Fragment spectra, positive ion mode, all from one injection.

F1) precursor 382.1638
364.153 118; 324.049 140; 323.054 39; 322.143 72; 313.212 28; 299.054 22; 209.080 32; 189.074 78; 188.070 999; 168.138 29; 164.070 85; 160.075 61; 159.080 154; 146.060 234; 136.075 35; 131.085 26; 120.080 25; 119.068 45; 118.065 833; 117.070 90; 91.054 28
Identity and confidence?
Ion formula probably C22H24NO5+. (p = 0.88). tR 4.6 min.
Peak formulas, by exact mass: 364.153 C22H22NO4+; 322.143 C20H20NO3+; 188.070 C11H10NO2+; 164.070 C9H10NO2+; 160.075 C10H10NO+; 159.080 C11H11O+; 146.060 C9H8NO+; 118.065 C8H8N+; 117.070 C9H9+

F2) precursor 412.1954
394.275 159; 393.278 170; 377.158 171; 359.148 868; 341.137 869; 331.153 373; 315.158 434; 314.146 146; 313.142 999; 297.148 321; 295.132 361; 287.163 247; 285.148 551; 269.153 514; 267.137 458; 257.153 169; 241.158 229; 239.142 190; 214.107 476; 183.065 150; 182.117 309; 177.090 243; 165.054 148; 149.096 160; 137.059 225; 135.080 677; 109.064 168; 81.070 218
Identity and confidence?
Ion formula C20H30NO8+; adduct and structure open. (p = 0.99). tR 4.5 min.
Peak formulas, by exact mass: 377.158 C20H25O7+; 359.148 C20H23O6+; 341.137 C20H21O5+; 331.153 C19H23O5+; 315.158 C19H23O4+; 313.142 C19H21O4+; 297.148 C19H21O3+; 295.132 C19H19O3+; 287.163 C18H23O3+; 285.148 C18H21O3+; 269.153 C18H21O2+; 267.137 C18H19O2+; 257.153 C17H21O2+; 241.158 C17H21O+; 239.142 C17H19O+; 214.107 C10H16NO4+; 183.065 C9H11O4+; 182.117 C10H16NO2+; 177.090 C11H13O2+; 165.054 C9H9O3+; 149.096 C10H13O+; 137.059 C8H9O2+; 135.080 C9H11O+; 109.064 C7H9O+; 81.070 C6H9+

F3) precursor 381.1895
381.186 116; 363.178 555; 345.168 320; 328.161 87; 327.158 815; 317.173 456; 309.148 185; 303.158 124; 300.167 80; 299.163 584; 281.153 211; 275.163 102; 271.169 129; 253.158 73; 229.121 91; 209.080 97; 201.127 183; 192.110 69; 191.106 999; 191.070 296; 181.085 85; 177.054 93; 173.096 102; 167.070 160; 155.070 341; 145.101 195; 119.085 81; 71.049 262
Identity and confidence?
Ion formula C20H29O7+; adduct and structure open. (p = 0.99). tR 4.5 min.
Peak formulas, by exact mass: 381.186 precursor; 363.178 C20H27O6+; 345.168 C20H25O5+; 327.158 C20H23O4+; 317.173 C19H25O4+; 309.148 C20H21O3+; 303.158 C18H23O4+; 299.163 C19H23O3+; 281.153 C19H21O2+; 275.163 C17H23O3+; 271.169 C18H23O2+; 253.158 C18H21O+; 229.121 C15H17O2+; 209.080 C11H13O4+; 201.127 C14H17O+; 191.106 C12H15O2+; 191.070 C11H11O3+; 181.085 C10H13O3+; 177.054 C10H9O3+; 173.096 C12H13O+; 167.070 C9H11O3+; 155.070 C8H11O3+; 145.101 C11H13+; 119.085 C9H11+; 71.049 C4H7O+

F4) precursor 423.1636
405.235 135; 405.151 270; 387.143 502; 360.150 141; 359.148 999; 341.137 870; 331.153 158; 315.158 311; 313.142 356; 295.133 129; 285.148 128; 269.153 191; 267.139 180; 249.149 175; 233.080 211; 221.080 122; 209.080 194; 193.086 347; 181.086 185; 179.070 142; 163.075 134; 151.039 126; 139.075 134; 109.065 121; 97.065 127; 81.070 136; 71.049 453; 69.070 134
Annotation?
Ion C21H27O9+, likely [M+H]+ of C21H26O9; structure open. (p = 0.92). tR 4.3 min.
Peak formulas, by exact mass: 387.143 C21H23O7+; 359.148 C20H23O6+; 341.137 C20H21O5+; 331.153 C19H23O5+; 315.158 C19H23O4+; 313.142 C19H21O4+; 295.133 C19H19O3+; 285.148 C18H21O3+; 269.153 C18H21O2+; 233.080 C13H13O4+; 221.080 C12H13O4+; 209.080 C11H13O4+; 193.086 C11H13O3+; 181.086 C10H13O3+; 179.070 C10H11O3+; 163.075 C10H11O2+; 151.039 C8H7O3+; 139.075 C8H11O2+; 109.065 C7H9O+; 97.065 C6H9O+; 81.070 C6H9+; 71.049 C4H7O+; 69.070 C5H9+
Ranked candidates for C21H26O9 [M+H]+: CC1C(=O)CC2C(O)C34C5CC(C(C)(C)C)C36C(OC(=O)C6O)OC4(C(=O)O5)C12O, p=19%; CC1C(=O)OC2C(O)C34C5CC(C(C)(C)C)C36C(OC(=O)C6C)OC4(C(=O)O5)C12O, p=14%; C=C1OC2OC34C(=O)OC5CC(C(C)(C)C)C2(C1O)C53C(O)C1OC(=O)C(C)C14O, p=10%; CC1C(=O)OC2CC34OC5OC(=O)C(O)C56C(C)(C(C)(C)C)CC(OC3=O)C46C21O, p=3%; none of these, p=54%

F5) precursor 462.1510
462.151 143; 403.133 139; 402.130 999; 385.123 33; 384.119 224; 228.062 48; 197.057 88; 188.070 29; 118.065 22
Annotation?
Ion C24H25NNaO7+, likely [M+Na]+ of C24H25NO7; structure open. (p = 0.96). tR 4.7 min.
Peak formulas, by exact mass: 462.151 precursor; 402.130 C22H21NNaO5+; 384.119 C22H19NNaO4+; 228.062 C11H11NNaO3+; 197.057 C11H10NaO2+

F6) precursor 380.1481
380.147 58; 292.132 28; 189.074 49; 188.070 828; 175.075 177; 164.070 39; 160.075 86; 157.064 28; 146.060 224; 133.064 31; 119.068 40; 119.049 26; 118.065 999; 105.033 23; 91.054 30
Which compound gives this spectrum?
Ion formula C22H22NO5+; adduct and structure open. (p = 0.94). tR 4.7 min.
Peak formulas, by exact mass: 380.147 precursor; 188.070 C11H10NO2+; 175.075 C11H11O2+; 160.075 C10H10NO+; 146.060 C9H8NO+; 118.065 C8H8N+

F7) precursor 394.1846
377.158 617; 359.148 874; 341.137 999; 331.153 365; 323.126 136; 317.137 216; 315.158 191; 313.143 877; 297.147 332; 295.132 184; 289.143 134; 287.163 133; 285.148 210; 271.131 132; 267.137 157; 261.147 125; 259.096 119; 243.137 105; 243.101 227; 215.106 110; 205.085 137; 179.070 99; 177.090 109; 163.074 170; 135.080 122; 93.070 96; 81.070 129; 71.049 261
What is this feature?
Ion C20H28NO7+, likely [M+NH4]+ of C20H24O7; structure open. (p = 0.99). tR 4.6 min.
Peak formulas, by exact mass: 377.158 C20H25O7+; 359.148 C20H23O6+; 341.137 C20H21O5+; 331.153 C19H23O5+; 323.126 C20H19O4+; 317.137 C18H21O5+; 315.158 C19H23O4+; 313.143 C19H21O4+; 297.147 C19H21O3+; 295.132 C19H19O3+; 289.143 C17H21O4+; 287.163 C18H23O3+; 285.148 C18H21O3+; 271.131 C17H19O3+; 267.137 C18H19O2+; 261.147 C16H21O3+; 259.096 C15H15O4+; 243.137 C16H19O2+; 243.101 C15H15O3+; 215.106 C14H15O2+; 205.085 C12H13O3+; 179.070 C10H11O3+; 163.074 C10H11O2+; 135.080 C9H11O+; 93.070 C7H9+; 81.070 C6H9+; 71.049 C4H7O+

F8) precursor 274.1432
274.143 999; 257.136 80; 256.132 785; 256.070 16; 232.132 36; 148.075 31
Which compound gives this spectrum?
Ion C16H20NO3+, likely [M+H]+ of C16H19NO3; structure open. (p = 0.77). tR 4.2 min.
Peak formulas, by exact mass: 274.143 precursor; 256.132 C16H18NO2+; 232.132 C14H18NO2+

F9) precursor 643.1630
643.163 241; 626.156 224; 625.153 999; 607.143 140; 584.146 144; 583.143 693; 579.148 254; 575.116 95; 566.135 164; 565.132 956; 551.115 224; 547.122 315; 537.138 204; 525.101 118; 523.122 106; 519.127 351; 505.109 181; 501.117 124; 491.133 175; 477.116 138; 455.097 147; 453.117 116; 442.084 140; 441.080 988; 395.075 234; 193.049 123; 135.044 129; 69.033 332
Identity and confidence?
Ion C31H31O15+, likely [M+H]+ of C31H30O15; structure open. (p = 0.99). tR 4.5 min.
Peak formulas, by exact mass: 643.163 precursor; 625.153 C31H29O14+; 607.143 C31H27O13+; 583.143 C29H27O13+; 579.148 C30H27O12+; 575.116 C30H23O12+; 565.132 C29H25O12+; 551.115 C28H23O12+; 547.122 C29H23O11+; 537.138 C28H25O11+; 525.101 C26H21O12+; 523.122 C27H23O11+; 519.127 C28H23O10+; 501.117 C28H21O9+; 491.133 C27H23O9+; 477.116 C26H21O9+; 455.097 C23H19O10+; 453.117 C24H21O9+; 441.080 C22H17O10+; 395.075 C21H15O8+; 193.049 C10H9O4+; 135.044 C8H7O2+; 69.033 C4H5O+

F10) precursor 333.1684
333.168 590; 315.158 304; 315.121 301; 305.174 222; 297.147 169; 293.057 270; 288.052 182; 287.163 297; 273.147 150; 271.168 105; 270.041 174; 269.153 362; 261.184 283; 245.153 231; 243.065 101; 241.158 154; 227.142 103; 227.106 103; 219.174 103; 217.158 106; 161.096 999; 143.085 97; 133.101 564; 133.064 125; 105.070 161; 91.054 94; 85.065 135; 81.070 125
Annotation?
Ion formula C19H25O5+; adduct and structure open. (p = 0.99). tR 4.1 min.
Peak formulas, by exact mass: 333.168 precursor; 315.158 C19H23O4+; 305.174 C18H25O4+; 297.147 C19H21O3+; 287.163 C18H23O3+; 273.147 C17H21O3+; 271.168 C18H23O2+; 269.153 C18H21O2+; 261.184 C17H25O2+; 245.153 C16H21O2+; 241.158 C17H21O+; 227.142 C16H19O+; 227.106 C15H15O2+; 219.174 C15H23O+; 217.158 C15H21O+; 161.096 C11H13O+; 143.085 C11H11+; 133.101 C10H13+; 133.064 C9H9O+; 105.070 C8H9+; 91.054 C7H7+; 85.065 C5H9O+; 81.070 C6H9+

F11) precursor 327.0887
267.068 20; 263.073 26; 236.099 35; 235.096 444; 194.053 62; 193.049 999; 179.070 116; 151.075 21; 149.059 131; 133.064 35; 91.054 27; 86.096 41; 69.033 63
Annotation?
Ion C15H19O6S+, likely [M+H]+ of C15H18O6S; structure open. (p = 0.95). tR 4.3 min.
Peak formulas, by exact mass: 235.096 C13H15O4+; 193.049 C10H9O4+; 179.070 C10H11O3+; 149.059 C9H9O2+; 69.033 C4H5O+

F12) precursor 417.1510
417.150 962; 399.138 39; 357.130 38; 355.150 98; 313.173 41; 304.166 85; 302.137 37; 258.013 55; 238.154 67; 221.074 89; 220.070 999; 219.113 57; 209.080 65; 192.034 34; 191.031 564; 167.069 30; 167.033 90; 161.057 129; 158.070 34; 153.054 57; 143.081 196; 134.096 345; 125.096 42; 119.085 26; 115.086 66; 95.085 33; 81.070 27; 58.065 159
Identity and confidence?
Ion formula C20H26NaO8+; adduct and structure open. Another ion of the same compound would help confirm this. (p = 0.97). tR 4.5 min.
Peak formulas, by exact mass: 417.150 precursor; 355.150 C19H24NaO5+; 220.070 C10H13NaO4+•; 209.080 C11H13O4+; 191.031 C8H8NaO4+; 167.033 C8H7O4+; 161.057 C8H10NaO2+; 153.054 C8H9O3+; 125.096 C8H13O+

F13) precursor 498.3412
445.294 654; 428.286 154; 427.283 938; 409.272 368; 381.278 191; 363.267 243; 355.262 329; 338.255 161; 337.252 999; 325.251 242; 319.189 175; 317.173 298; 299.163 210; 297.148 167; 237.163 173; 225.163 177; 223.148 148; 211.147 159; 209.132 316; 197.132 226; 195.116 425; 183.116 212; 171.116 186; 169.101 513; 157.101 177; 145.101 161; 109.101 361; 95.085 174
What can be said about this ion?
Ion C27H48NO7+, likely [M+NH4]+ of C27H44O7; structure open. Class: Steroids and steroid derivatives. (p = 0.97). tR 4.3 min.
Peak formulas, by exact mass: 445.294 C27H41O5+; 427.283 C27H39O4+; 409.272 C27H37O3+; 381.278 C26H37O2+; 363.267 C26H35O+; 355.262 C24H35O2+; 337.252 C24H33O+; 237.163 C18H21+; 225.163 C17H21+; 223.148 C17H19+; 211.147 C16H19+; 209.132 C16H17+; 197.132 C15H17+; 195.116 C15H15+; 183.116 C14H15+; 171.116 C13H15+; 169.101 C13H13+; 157.101 C12H13+; 145.101 C11H13+; 109.101 C8H13+; 95.085 C7H11+

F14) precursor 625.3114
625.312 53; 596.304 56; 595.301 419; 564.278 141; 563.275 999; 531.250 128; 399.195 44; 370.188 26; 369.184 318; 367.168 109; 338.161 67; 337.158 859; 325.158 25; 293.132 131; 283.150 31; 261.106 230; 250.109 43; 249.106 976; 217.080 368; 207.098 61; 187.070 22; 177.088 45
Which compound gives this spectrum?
No annotation. tR 4.3 min.

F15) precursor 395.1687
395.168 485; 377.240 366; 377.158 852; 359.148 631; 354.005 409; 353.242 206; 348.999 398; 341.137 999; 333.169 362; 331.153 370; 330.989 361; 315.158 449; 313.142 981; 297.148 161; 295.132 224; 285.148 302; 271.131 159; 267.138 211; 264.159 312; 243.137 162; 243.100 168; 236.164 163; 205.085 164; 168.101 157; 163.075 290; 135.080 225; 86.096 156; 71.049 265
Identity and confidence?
C20H27O8+ fits the precursor and fragments; [M+H]+ of C20H26O8. Structure not assigned. tR 4.5 min.
Peak formulas, by exact mass: 395.168 precursor; 377.158 C20H25O7+; 359.148 C20H23O6+; 341.137 C20H21O5+; 333.169 C19H25O5+; 331.153 C19H23O5+; 315.158 C19H23O4+; 313.142 C19H21O4+; 297.148 C19H21O3+; 295.132 C19H19O3+; 285.148 C18H21O3+; 267.138 C18H19O2+; 243.137 C16H19O2+; 243.100 C15H15O3+; 205.085 C12H13O3+; 163.075 C10H11O2+; 135.080 C9H11O+; 71.049 C4H7O+

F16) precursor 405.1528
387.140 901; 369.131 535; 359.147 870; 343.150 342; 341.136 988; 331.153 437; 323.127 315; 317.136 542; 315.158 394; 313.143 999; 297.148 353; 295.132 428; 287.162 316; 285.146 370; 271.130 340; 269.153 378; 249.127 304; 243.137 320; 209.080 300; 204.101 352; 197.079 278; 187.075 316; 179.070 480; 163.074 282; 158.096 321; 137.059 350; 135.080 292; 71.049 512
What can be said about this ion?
Ion formula C21H25O8+; adduct and structure open. (p = 0.98). tR 4.5 min.
Peak formulas, by exact mass: 359.147 C20H23O6+; 341.136 C20H21O5+; 331.153 C19H23O5+; 323.127 C20H19O4+; 315.158 C19H23O4+; 313.143 C19H21O4+; 297.148 C19H21O3+; 295.132 C19H19O3+; 269.153 C18H21O2+; 249.127 C18H17O+; 243.137 C16H19O2+; 209.080 C11H13O4+; 187.075 C12H11O2+; 179.070 C10H11O3+; 163.074 C10H11O2+; 137.059 C8H9O2+; 135.080 C9H11O+; 71.049 C4H7O+

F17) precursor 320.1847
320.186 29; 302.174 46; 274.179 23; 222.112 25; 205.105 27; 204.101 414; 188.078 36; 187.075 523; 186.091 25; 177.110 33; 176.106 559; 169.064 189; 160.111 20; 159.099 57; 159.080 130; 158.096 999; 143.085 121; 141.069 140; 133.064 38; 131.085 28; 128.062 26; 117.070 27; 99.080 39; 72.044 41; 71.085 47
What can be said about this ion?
Ion formula C18H26NO4+; adduct and structure open. Class: Carboxylic acids and derivatives. (p = 1.00). tR 4.3 min.
Peak formulas, by exact mass: 320.186 precursor; 302.174 C18H24NO3+; 204.101 C12H14NO2+; 187.075 C12H11O2+; 176.106 C11H14NO+; 169.064 C12H9O+; 159.080 C11H11O+; 158.096 C11H12N+; 143.085 C11H11+; 141.069 C11H9+; 72.044 C3H6NO+; 71.085 C5H11+

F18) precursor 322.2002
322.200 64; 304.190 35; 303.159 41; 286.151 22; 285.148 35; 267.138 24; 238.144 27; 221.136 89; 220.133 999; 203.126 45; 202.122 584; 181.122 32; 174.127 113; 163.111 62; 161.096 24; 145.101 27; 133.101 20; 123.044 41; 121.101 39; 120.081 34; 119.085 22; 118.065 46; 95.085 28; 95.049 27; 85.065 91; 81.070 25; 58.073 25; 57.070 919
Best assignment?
Ion C18H28NO4+, likely [M+H]+ of C18H27NO4; structure open. (p = 0.87). tR 4.6 min.
Peak formulas, by exact mass: 322.200 precursor; 220.133 C13H18NO2+; 202.122 C13H16NO+; 174.127 C12H16N+; 163.111 C11H15O+; 123.044 C7H7O2+; 118.065 C8H8N+; 85.065 C5H9O+; 57.070 C4H9+

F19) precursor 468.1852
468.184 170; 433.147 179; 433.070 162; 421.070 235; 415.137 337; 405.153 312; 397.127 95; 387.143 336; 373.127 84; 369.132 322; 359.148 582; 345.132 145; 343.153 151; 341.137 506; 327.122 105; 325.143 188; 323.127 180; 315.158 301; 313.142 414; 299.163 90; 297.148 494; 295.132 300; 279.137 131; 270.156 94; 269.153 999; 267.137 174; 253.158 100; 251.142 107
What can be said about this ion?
Ion C22H30NO10+, likely [M+NH4]+ of C22H26O10; structure open. (p = 0.99). tR 4.6 min.
Peak formulas, by exact mass: 468.184 precursor; 433.147 C22H25O9+; 415.137 C22H23O8+; 405.153 C21H25O8+; 397.127 C22H21O7+; 387.143 C21H23O7+; 373.127 C20H21O7+; 369.132 C21H21O6+; 359.148 C20H23O6+; 345.132 C19H21O6+; 343.153 C20H23O5+; 341.137 C20H21O5+; 327.122 C19H19O5+; 325.143 C20H21O4+; 323.127 C20H19O4+; 315.158 C19H23O4+; 313.142 C19H21O4+; 299.163 C19H23O3+; 297.148 C19H21O3+; 295.132 C19H19O3+; 279.137 C19H19O2+; 269.153 C18H21O2+; 267.137 C18H19O2+; 253.158 C18H21O+; 251.142 C18H19O+
Ranked candidates for C22H26O10 [M+NH4]+: O=C(O)C1C(=O)C(C(=O)O)C23CCCCC=CCCCCC12C(C(=O)O)C(=O)C3C(=O)O, p=43%; none of these, p=57%

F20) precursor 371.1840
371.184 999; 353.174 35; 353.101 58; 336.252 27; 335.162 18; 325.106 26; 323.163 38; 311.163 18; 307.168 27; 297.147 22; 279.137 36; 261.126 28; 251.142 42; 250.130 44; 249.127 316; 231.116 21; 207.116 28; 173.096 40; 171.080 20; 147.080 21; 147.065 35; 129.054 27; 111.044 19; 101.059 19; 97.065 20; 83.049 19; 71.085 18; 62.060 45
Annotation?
Ion formula probably C22H27O5+. (p = 0.90). tR 4.4 min.
Peak formulas, by exact mass: 371.184 precursor; 353.174 C22H25O4+; 323.163 C21H23O3+; 311.163 C20H23O3+; 307.168 C21H23O2+; 297.147 C19H21O3+; 279.137 C19H19O2+; 261.126 C19H17O+; 251.142 C18H19O+; 249.127 C18H17O+; 207.116 C16H15+; 173.096 C12H13O+; 171.080 C12H11O+; 147.080 C10H11O+; 147.065 C6H11O4+; 129.054 C6H9O3+; 111.044 C6H7O2+; 101.059 C5H9O2+; 97.065 C6H9O+; 83.049 C5H7O+; 71.085 C5H11+

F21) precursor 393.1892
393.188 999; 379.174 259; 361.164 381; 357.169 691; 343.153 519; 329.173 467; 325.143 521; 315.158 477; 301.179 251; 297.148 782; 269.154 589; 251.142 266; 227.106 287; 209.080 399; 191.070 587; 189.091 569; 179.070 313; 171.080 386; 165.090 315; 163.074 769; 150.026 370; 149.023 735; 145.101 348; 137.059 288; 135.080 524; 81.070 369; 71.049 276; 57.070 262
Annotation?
Ion C21H29O7+, likely [M+H]+ of C21H28O7; structure open. (p = 0.84). tR 4.7 min.
Peak formulas, by exact mass: 393.188 precursor; 379.174 C20H27O7+; 361.164 C20H25O6+; 357.169 C21H25O5+; 343.153 C20H23O5+; 329.173 C20H25O4+; 325.143 C20H21O4+; 315.158 C19H23O4+; 301.179 C19H25O3+; 297.148 C19H21O3+; 269.154 C18H21O2+; 251.142 C18H19O+; 227.106 C15H15O2+; 209.080 C11H13O4+; 191.070 C11H11O3+; 189.091 C12H13O2+; 179.070 C10H11O3+; 171.080 C12H11O+; 165.090 C10H13O2+; 163.074 C10H11O2+; 149.023 C8H5O3+; 145.101 C11H13+; 137.059 C8H9O2+; 135.080 C9H11O+; 81.070 C6H9+; 71.049 C4H7O+; 57.070 C4H9+

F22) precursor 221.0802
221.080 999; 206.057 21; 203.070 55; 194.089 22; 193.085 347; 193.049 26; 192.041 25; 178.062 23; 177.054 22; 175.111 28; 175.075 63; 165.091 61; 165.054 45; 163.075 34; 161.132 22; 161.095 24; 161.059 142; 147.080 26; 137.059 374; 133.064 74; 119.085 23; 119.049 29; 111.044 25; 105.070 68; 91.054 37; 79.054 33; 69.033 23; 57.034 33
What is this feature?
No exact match. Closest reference: 1-acetyl-2,4-dimethoxybenzene, COc1ccc(C(C)=O)c(OC)c1 ([M+H-H2O]+ 163.0754), shifted by +58.0055 (+C2H2O2). (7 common, 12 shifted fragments) That gives C12H13O4+. The scaffold is a hypothesis. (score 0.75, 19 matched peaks). tR 4.6 min.
Peak formulas, by exact mass: 221.080 precursor; 203.070 C12H11O3+; 193.085 C11H13O3+; 177.054 C10H9O3+; 175.075 C11H11O2+; 165.091 C10H13O2+; 165.054 C9H9O3+; 163.075 C10H11O2+; 161.059 C10H9O2+; 137.059 C8H9O2+; 133.064 C9H9O+; 119.049 C8H7O+; 111.044 C6H7O2+; 105.070 C8H9+; 91.054 C7H7+; 79.054 C6H7+; 57.034 C3H5O+

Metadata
Sample origin: Alternaria
MS platform: Q Exactive
Material: fungal culture extract
Extract: ethyl acetate
Time: 3 weeks
Method: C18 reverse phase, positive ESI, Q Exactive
Title: Chemical and Genetic Fungal Diversity
